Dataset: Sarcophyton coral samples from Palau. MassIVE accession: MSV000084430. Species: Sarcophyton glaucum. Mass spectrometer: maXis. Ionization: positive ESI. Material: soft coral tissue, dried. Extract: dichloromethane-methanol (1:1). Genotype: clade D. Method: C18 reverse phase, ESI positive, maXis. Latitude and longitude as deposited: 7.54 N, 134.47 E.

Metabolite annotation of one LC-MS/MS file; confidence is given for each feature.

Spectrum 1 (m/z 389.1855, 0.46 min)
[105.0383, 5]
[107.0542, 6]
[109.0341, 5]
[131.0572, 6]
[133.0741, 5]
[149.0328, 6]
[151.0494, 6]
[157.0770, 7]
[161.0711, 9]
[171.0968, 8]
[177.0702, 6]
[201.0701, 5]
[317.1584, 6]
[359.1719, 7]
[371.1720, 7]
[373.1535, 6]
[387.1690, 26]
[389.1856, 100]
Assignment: Formula only (level 4): ion C22H24F3N2O+; adduct uncertain.
Assigned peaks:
  149.0328 = C5H4F3N2+
  161.0711 = C9H9N2O+
  359.1719 = C21H22F3N2+ loss of CH2O
  371.1720 = C22H22F3N2+ loss of H2O
  373.1535 = C21H20F3N2O+ loss of CH4
  389.1856 = C22H24F3N2O+ precursor

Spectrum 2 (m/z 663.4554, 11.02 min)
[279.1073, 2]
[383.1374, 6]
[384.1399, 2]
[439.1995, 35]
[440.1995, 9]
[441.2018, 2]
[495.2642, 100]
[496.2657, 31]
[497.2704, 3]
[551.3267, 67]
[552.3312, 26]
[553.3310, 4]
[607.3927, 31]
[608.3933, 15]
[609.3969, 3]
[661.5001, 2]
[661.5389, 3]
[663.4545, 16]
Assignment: C42H63O4P, seen as [M+H]+. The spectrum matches Tris(2,4-di-tert-butylphenyl)phosphate, C(C)(C)(C)c1cc(C(C)(C)C)ccc1OP(=O)(Oc1ccc(C(C)(C)C)cc1C(C)(C)C)Oc1ccc(C(C)(C)C)cc1C(C)(C)C (MSI level 2). Class: Organic phosphoric acids and derivatives.
Assigned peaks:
  495.2642 = C30H40O4P+
  551.3267 = C34H48O4P+
  607.3927 = C38H56O4P+ loss of C4H8
  663.4545 = C42H64O4P+ precursor
